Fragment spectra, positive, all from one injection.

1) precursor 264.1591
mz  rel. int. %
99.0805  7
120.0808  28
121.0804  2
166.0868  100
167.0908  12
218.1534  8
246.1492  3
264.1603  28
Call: [M+H]+, C15H21NO3, CCCCCC(=O)NC(Cc1ccccc1)C(=O)O, Phe-C6:0 [level 2]. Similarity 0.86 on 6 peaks. It comes off at 258 s.

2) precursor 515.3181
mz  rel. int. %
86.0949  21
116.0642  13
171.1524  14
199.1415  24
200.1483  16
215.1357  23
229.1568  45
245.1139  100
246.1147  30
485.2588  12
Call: No annotation. It comes off at 258 s.

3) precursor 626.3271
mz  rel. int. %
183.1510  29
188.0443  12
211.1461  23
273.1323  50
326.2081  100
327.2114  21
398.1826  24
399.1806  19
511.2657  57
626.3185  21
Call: Peaks explained: 398.1826 C20H24N5O4+, 188.0443 C9H6N3O2+, 183.1510 C10H19N2O+. Likely formula C31H43N7O7 ([M+H]+, ion C31H44N7O7+). It comes off at 266 s.

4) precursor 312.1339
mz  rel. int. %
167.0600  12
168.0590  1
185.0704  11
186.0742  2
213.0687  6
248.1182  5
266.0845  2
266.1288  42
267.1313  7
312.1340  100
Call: Main product ions: 266.1288 C16H16N3O+, 248.1182 C16H14N3+, 185.0704 C11H9N2O+, 167.0600 C11H7N2+. Likely formula C17H17N3O3 ([M+H]+, ion C17H18N3O3+). It comes off at 297 s.
Possible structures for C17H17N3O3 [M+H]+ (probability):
CC(C)C(NC(=O)c1nccc2c1[nH]c1ccccc12)C(=O)O (in silico), p=0.09
CC(C)C(NC(=O)c1cc2c(cn1)[nH]c1ccccc12)C(=O)O, p=0.05
not listed, p=0.86

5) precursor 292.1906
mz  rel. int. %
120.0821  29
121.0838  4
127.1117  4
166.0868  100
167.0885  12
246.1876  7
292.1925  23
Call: C17H25NO3, [M+H]+: Phe-C8:0 or an isomer (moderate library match). CCCCCCCC(=O)NC(Cc1ccccc1)C(=O)O. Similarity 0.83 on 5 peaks. It comes off at 302 s.

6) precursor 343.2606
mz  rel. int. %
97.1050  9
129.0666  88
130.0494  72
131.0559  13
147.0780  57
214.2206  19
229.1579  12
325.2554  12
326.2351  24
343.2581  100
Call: Likely formula C18H34N2O4 ([M+H]+, ion C18H35N2O4+). It comes off at 311 s.

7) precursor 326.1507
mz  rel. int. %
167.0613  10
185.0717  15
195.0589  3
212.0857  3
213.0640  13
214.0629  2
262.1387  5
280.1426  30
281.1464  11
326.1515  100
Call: Fragment formulas: 280.1426 C17H18N3O+, 185.0717 C11H9N2O+. Likely formula C18H19N3O3 ([M+H]+, ion C18H20N3O3+). It comes off at 318 s.
Possible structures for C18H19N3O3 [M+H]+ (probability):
CCC(C)C(NC(=O)c1cc2c(cn1)[nH]c1ccccc12)C(=O)O, p=0.12
CCC(C)C(NC(=O)c1nccc2c1[nH]c1ccccc12)C(=O)O (in silico), p=0.09
CC(C)CC(NC(=O)c1cc2c(cn1)[nH]c1ccccc12)C(=O)O, p=0.05
not listed, p=0.74

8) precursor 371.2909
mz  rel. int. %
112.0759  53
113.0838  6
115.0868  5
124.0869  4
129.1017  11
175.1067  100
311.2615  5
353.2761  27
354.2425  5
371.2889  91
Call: Assigned ions: 353.2761 C20H37N2O3+, 175.1067 C7H15N2O3+, 129.1017 C6H13N2O+, 115.0868 C5H11N2O+, 112.0759 C6H10NO+. Likely formula C20H38N2O4 ([M+H]+, ion C20H39N2O4+). It comes off at 321 s.
Possible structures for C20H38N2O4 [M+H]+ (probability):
CCCCCCCCCCCCC(=O)NC(CCCNC(C)=O)C(=O)O (in silico), p=0.15
CCCCCCCCCCCCC(=O)NCCCC(NC(C)=O)C(=O)O (in silico), p=0.07
not listed, p=0.78

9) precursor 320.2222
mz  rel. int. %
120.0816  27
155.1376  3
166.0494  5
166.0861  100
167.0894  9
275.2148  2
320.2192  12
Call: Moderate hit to Phe-C10:0, CCCCCCCCCC(=O)NC(Cc1ccccc1)C(=O)O; C19H29NO3 as [M+H]+. The formula is firmer than the structure. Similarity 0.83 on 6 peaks. It comes off at 344 s.

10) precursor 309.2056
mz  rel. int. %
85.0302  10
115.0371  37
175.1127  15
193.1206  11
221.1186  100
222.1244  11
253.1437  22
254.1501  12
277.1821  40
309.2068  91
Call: Peaks explained: 277.1821 C17H25O3+, 253.1437 C14H21O4+, 221.1186 C13H17O3+, 193.1206 C12H17O2+, 175.1127 C12H15O+, 115.0371 C5H7O3+. Likely formula C18H28O4 ([M+H]+, ion C18H29O4+). It comes off at 355 s.

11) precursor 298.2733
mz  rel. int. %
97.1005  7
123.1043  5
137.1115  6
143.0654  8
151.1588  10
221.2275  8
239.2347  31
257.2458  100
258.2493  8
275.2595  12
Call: Assigned ions: 257.2458 C16H33O2+, 239.2347 C16H31O+, 221.2275 C16H29+. Composition C18H36NO2+; not identified further. It comes off at 459 s.

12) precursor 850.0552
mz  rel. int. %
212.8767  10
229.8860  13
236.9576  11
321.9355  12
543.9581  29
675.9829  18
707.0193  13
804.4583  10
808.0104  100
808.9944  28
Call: Unknown. It comes off at 485 s.

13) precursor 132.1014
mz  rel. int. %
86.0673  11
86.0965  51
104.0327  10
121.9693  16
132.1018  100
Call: Likely formula C6H13NO2 ([M+H]+, ion C6H14NO2+). Likely class: Carboxylic acids and derivatives. It comes off at 516 s.
Possible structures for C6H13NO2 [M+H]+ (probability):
Isoleucine, CCC(C)C(N)C(=O)O, p=0.30
Leucine, CC(C)CC(N)C(=O)O, p=0.04
not listed, p=0.66

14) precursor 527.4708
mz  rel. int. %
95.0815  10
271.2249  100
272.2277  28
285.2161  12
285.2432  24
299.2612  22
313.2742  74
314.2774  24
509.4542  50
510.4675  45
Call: Main product ions: 313.2742 C19H37O3+, 271.2249 C16H31O3+. Ion formula probably C32H63O5+. It comes off at 521 s.

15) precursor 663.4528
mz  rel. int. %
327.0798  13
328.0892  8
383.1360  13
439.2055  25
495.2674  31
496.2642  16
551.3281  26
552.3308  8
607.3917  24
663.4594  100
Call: Main product ions: 551.3281 C34H48O4P+, 495.2674 C30H40O4P+, 439.2055 C26H32O4P+. C42H63O4P, [M+H]+: Tris(2,4-di-tert-butylphenyl)phosphate or an isomer (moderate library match). CC(C)(C)c1ccc(OP(=O)(Oc2ccc(C(C)(C)C)cc2C(C)(C)C)Oc2ccc(C(C)(C)C)cc2C(C)(C)C)c(C(C)(C)C)c1. (Organic phosphoric acids and derivatives). It comes off at 538 s.

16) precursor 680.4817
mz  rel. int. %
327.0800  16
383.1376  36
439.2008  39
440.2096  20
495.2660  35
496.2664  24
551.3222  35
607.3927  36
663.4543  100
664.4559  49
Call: Main product ions: 663.4543 C42H64O4P+, 607.3927 C38H56O4P+, 551.3222 C34H48O4P+, 495.2660 C30H40O4P+, 439.2008 C26H32O4P+, 383.1376 C22H24O4P+. Composition C42H67NO4P+; not identified further. Likely class: Organic phosphoric acids and derivatives. It comes off at 541 s.

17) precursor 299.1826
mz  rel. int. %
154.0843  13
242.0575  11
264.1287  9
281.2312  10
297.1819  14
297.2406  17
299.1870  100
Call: Not annotated. It comes off at 566 s.

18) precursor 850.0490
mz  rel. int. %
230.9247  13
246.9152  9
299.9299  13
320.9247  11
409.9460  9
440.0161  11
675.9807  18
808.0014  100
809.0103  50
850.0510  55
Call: Unassigned. It comes off at 574 s.

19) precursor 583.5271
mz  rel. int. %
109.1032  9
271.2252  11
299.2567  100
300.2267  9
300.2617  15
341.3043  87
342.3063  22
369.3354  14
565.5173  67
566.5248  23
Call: Ion formula probably C36H71O5+. It comes off at 576 s.

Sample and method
Organism or sample type: Staphylococcus epidermidis
Mass spectrometer: maXis
Medium: Tryptic Soy Broth
Setting: healthy human skin isolate
Material: bacterial culture supernatant extract
Extract: methanol
Project: Staphylococcus healthy skin isolates
